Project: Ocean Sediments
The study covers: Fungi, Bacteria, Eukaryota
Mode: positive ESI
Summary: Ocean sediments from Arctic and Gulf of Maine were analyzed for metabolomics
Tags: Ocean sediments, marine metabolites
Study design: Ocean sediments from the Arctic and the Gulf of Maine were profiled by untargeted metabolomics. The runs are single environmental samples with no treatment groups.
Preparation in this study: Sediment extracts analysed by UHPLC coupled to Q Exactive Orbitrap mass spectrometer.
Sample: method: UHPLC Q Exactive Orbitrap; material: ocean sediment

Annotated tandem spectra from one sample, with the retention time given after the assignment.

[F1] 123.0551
70.013 (0.191)
79.018 (1.000) C5H3O+ (CH4N2 lost)
80.050 (0.040) C5H6N+ (HNCO lost)
81.070 (0.060)
88.024 (0.411)
95.050 (0.087)
100.025 (0.081)
118.035 (0.034)
123.055 (0.244) C6H7N2O+ precursor
Result: C6H7N2O+; most likely C6H6N2O as [M+H]+. No structure assigned. Confidence 0.93. It comes off at 15.9 min.
Possible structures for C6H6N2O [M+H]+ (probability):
40% Nicotinamide, NC(=O)c1cccnc1
60% something else

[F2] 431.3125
81.071 (0.156) C6H9+
95.086 (0.111) C7H11+
106.050 (0.374) C3H8NO3+
116.035 (0.264) C4H6NO3+
145.061 (1.000) C5H9N2O3+
280.264 (0.094) C18H34NO+
298.274 (0.193) C18H36NO2+
326.269 (0.253) C19H36NO3+
395.291 (0.126) C22H39N2O4+ (2 H2O lost)
413.302 (0.289) C22H41N2O5+ (H2O lost)
Result: C22H43N2O6+; most likely C22H42N2O6 as [M+H]+. No structure assigned. Confidence 0.95. It comes off at 15.6 min.
Possible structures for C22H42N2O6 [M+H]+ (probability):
30% N-3-hydroxy-13-methyl-hexadecanoyl glycyl-serine, CC(C)CCCCCCCCCCCC(O)CC(=O)NCC(=O)NC(CO)C(=O)O
3% CCCCCCCCCCCCCCC(O)CC(=O)NCC(=O)NC(CO)C(=O)O (in silico)
3% CCCC(C)CCCCCCCCCC(O)CC(=O)NCC(=O)NC(CO)C(=O)O
64% something else

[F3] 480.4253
71.086 (0.222) C5H11+
83.086 (0.052) C6H11+
85.102 (0.203) C6H13+
89.060 (1.000)
97.102 (0.070) C7H13+
107.071 (0.050) C4H11O3+
133.086 (0.475)
177.113 (0.097)
239.149 (0.209) C10H23O6+
463.400 (0.274) C26H55O6+ (NH3 lost)
Result: C26H58NO6+; most likely C26H54O6 as [M+NH4]+. No structure assigned. Likely class: Organooxygen compounds. Confidence 0.98. It comes off at 15.2 min.
Possible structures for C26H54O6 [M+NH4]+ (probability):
48% 2-[2-[2-[2-(2-hexadecoxyethoxy)ethoxy]ethoxy]ethoxy]ethanol, CCCCCCCCCCCCCCCCOCCOCCOCCOCCOCCO
52% something else

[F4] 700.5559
71.086 (0.216) C5H11+
73.065 (0.064) C4H9O+
85.102 (0.188) C6H13+
87.045 (0.088) C4H7O2+
89.060 (1.000) C4H9O2+
97.102 (0.069) C7H13+
117.091 (0.071) C6H13O2+
133.086 (0.481) C6H13O3+
177.112 (0.174) C8H17O4+
313.310 (0.054) C20H41O2+
Result: C36H78NO11+; most likely C36H74O11 as [M+NH4]+. No structure assigned. Confidence 0.96. It comes off at 15.2 min.
Possible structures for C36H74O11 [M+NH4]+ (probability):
50% CCCCCCCCCCCCCCCCOCCOCCOCCOCCOCCOCCOCCOCCOCCOCCO
50% something else

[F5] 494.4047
71.086 (1.000) C5H11+
85.102 (0.763) C6H13+
89.060 (0.656)
103.039 (0.488) C4H7O3+
103.076 (0.442) C5H11O2+
117.091 (0.255) C6H13O2+
227.237 (0.180) C15H31O+
285.279 (0.258) C18H37O2+
449.347 (0.254) C24H49O7+ (C2H7N lost)
494.401 (0.365) C26H56NO7+ precursor
Result: C26H56NO7+; most likely C26H52O7 as [M+NH4]+. No structure assigned. Confidence 0.99. It comes off at 15.1 min.
Possible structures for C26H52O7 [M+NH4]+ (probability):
26% CCCCCCCCCCCCCCCCOCCOCCOCCOCCOCC(=O)O
74% something else

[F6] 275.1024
118.065 (0.116) C8H8N+
130.065 (0.149) C9H8N+
156.081 (0.306) C11H10N+
159.092 (0.796) C10H11N2+
168.081 (0.143) C12H10N+
184.076 (0.747) C12H10NO+ (C2H5NO3 lost)
188.071 (0.098) C11H10NO2+ (C3H5NO2 lost)
202.086 (1.000) C12H12NO2+ (C2H3NO2 lost)
233.081 (0.104) C13H13O4+ (CH2N2 lost)
258.076 (0.123) C14H12NO4+ (NH3 lost)
Result: C14H15N2O4+ fits the precursor and fragments; [M+H]+ of C14H14N2O4. Structure not assigned. It comes off at 15.6 min.

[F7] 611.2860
406.217 (0.056) C29H28NO+
421.240 (0.123)
451.212 (0.094)
465.229 (0.182)
503.244 (0.200)
535.269 (0.187)
567.297 (1.000) C34H39N4O4+ (CO2 lost)
579.264 (0.047)
593.275 (0.104) C35H37N4O5+ (H2O lost)
611.287 (0.940) C35H39N4O6+ precursor
Result: C35H39N4O6+; most likely C35H38N4O6 as [M+H]+. No structure assigned. Confidence 0.96. It comes off at 15.0 min.
Possible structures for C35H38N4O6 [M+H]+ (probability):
19% CCC1c2cc3[nH]c4c(c3C)C(=O)C(C(=O)O)c4c3nc(cc4[nH]c(cc(n2)C1C)c(C(C)=O)c4C)C(C)C3CCC(=O)OC
4% CCC1c2cc3[nH]c4c(c3C)C(=O)C(C(=O)OC)c4c3nc(cc4[nH]c(cc(n2)C1C)c(C(C)=O)c4C)C(C)C3CCC(=O)O
77% something else

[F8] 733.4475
164.099 (0.017)
237.109 (0.121)
281.137 (0.057) C13H22NaO5+
457.291 (0.021)
475.239 (0.016)
475.303 (0.078) C26H44NaO6+
671.449 (0.024) C38H64NaO8+ (CH2O3 lost)
689.461 (0.062) C38H66NaO9+ (CO2 lost)
715.442 (0.161) C39H64NaO10+ (H2O lost)
733.449 (1.000) C39H66NaO11+ precursor
Result: C39H66NaO11+; most likely C39H66O11 as [M+Na]+. No structure assigned. Confidence 0.99. It comes off at 15.4 min.
Possible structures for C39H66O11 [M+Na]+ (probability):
19% O-Demethylabierixin, CC(=CC(C)C(=O)O)CCC(O)CC1CC(O)C(C)C2(O1)OC(C)(C1CCC(C)(C3OC(C4OC(O)(CO)C(C)CC4C)CC3C)O1)CC2C
14% CC1CC(C)C(O)(CO)OC1C1CC(C)C(C2(C)CCC(C3(C)CC(C)C4(OC(CC5CCC(C)C(C(C)C(=O)O)O5)CC(O)C4C)O3)O2)O1 (in silico)
67% something else

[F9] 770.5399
107.086 (1.000) C8H11+
123.081 (0.307) C8H11O+
125.096 (0.959) C8H13O+
135.081 (0.187) C9H11O+
149.096 (0.519) C10H13O+
153.091 (0.528) C9H13O2+
167.107 (0.424) C10H15O2+
185.117 (0.646) C10H17O3+
461.326 (0.198) C28H45O5+
671.451 (0.349)
Result: C42H76NO11+; most likely C42H72O11 as [M+NH4]+. No structure assigned. Confidence 0.98. It comes off at 15.3 min.

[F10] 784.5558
107.086 (0.774) C8H11+
123.081 (0.395) C8H11O+
125.096 (1.000) C8H13O+
149.096 (0.809) C10H13O+
153.091 (0.479) C9H13O2+
167.107 (0.408) C10H15O2+
461.326 (0.314) C28H45O5+
639.426 (0.241)
657.436 (0.674)
675.447 (0.256)
Result: C43H78NO11+; most likely C43H74O11 as [M+NH4]+. No structure assigned. Confidence 0.91. It comes off at 15.2 min.

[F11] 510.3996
71.086 (0.216) C5H11+
85.102 (0.202) C6H13+
87.045 (0.197) C4H7O2+
89.060 (0.481) C4H9O2+
103.039 (1.000) C4H7O3+
103.076 (0.246) C5H11O2+
133.086 (0.118) C6H13O3+
147.065 (0.088) C6H11O4+
147.102 (0.201) C7H15O3+
285.279 (0.082) C18H37O2+
Result: C26H56NO8+; most likely C26H52O8 as [M+NH4]+. No structure assigned. Confidence 0.93. It comes off at 15.1 min.
Possible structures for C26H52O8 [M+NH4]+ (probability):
13% CCCCCCCCCCCCCCOCCOCCOCCOCCOCCOCC(=O)O
87% something else

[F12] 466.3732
71.086 (0.291) C5H11+
85.102 (0.197) C6H13+
87.045 (0.186) C4H7O2+
89.060 (0.409)
103.039 (1.000) C4H7O3+
103.076 (0.665) C5H11O2+
121.086 (0.142) C5H13O3+
133.086 (0.158)
207.123 (0.161) C9H19O5+
253.128 (0.160) C10H21O7+
Result: Best ion formula, uncertain: C24H52NO7+. Confidence 0.52. It comes off at 15.1 min.
Possible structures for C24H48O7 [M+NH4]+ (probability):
31% CCCCCCCCCCCCCCOCCOCCOCCOCCOCC(=O)O
69% something else

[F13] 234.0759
105.070 (0.199) C8H9+
106.066 (0.308) C7H8N+
132.081 (0.128) C9H10N+
144.081 (0.129) C10H10N+ (C2H2O4 lost)
160.076 (0.358) C10H10NO+ (C2H2O3 lost)
162.091 (0.250) C10H12NO+ (C2O3 lost)
188.071 (0.701) C11H10NO2+ (CH2O2 lost)
204.065 (0.107) C11H10NO3+ (CH2O lost)
206.081 (0.102) C11H12NO3+ (CO lost)
234.076 (1.000) C12H12NO4+ precursor
Result: Ion formula C12H12NO4+; adduct and structure open. Confidence 1.00. It comes off at 15.6 min.
